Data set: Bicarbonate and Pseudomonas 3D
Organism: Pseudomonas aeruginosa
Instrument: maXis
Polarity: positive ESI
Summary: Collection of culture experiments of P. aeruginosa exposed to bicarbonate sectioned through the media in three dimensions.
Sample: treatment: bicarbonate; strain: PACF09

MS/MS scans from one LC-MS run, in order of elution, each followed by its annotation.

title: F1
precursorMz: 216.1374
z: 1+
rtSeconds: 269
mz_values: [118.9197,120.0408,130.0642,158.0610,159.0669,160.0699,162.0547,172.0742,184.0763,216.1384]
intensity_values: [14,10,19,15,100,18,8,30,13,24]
ann: [null,null,"C9H8N+ (C5H10O lost)","C10H8NO+ (C4H10 lost)","C10H9NO+•",null,null,"C11H10NO+ (C3H8 lost)",null,"C14H18NO+ (precursor)"]
Likely formula C14H17NO ([M+H]+, ion C14H18NO+). Class: Quinolines and derivatives. Confidence 0.96.
Ranked candidates for C14H17NO [M+H]+: Pseudane V, CCCCCc1cc(=O)c2ccccc2[nH]1: 31%; 2-isopentylquinoline-4-one, CC(C)CCc1cc(=O)c2ccccc2[nH]1: 4%; something else: 65%

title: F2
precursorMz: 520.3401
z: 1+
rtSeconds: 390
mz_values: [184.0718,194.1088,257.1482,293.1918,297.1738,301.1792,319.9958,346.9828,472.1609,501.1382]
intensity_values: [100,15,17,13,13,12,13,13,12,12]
ann: ["C5H15NO4P+",null,null,null,null,null,null,null,null,null]
Lipid: LPC 18:2 (C26H50NO7P, [M+H]+).

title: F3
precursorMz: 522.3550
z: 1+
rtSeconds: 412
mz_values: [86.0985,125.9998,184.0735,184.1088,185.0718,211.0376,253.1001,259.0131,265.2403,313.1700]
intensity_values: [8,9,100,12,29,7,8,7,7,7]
ann: [null,null,"C5H15NO4P+","C6H19NO3P+",null,null,null,null,null,null]
Composition C26H53NO7P+; not identified further. Class: Glycerophospholipids. Confidence 0.97.

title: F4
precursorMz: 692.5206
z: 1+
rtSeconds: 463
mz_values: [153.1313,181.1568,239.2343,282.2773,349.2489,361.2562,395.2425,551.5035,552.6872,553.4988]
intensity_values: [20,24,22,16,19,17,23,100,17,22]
ann: [null,null,null,"C18H36NO+","C18H38O4P+",null,null,"C35H67O4+",null,null]
Level 3: PE 32:0 | C37H74NO8P | [M+H]+.

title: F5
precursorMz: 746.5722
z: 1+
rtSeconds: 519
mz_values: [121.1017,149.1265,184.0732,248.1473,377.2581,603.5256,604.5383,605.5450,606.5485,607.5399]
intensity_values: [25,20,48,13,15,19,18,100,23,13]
ann: ["C9H13+",null,"C5H15NO4P+","C11H22NO5+",null,null,"C35H75NO4P+",null,null,"C35H76O5P+"]
Composition C41H81NO8P+; not identified further. Class: Glycerophospholipids. Confidence 0.98.

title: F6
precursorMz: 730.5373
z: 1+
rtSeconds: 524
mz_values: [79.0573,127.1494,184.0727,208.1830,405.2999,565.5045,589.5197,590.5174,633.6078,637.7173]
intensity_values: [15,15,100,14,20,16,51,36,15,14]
ann: [null,null,"C5H15NO4P+",null,"C25H41O4+",null,"C38H69O4+",null,null,null]
Tentative composition C40H77NO8P+. Class: Glycerophospholipids. Confidence 0.85.

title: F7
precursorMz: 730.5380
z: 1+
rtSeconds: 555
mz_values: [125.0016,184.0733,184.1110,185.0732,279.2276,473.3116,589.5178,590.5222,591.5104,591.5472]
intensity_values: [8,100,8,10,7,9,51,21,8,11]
ann: [null,"C5H15NO4P+","C13H14N+",null,null,null,"C38H69O4+",null,"C34H72O5P+",null]
Composition C40H77NO8P+; not identified further. Class: Glycerophospholipids. Confidence 0.98.

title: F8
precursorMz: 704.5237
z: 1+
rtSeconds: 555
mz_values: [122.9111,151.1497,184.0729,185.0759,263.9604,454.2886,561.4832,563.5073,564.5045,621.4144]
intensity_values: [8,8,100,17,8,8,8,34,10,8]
ann: [null,null,"C5H15NO4P+",null,null,"C21H45NO7P+","C36H65O4+",null,null,null]
Composition C38H75NO8P+; not identified further. Class: Glycerophospholipids. Confidence 0.99.
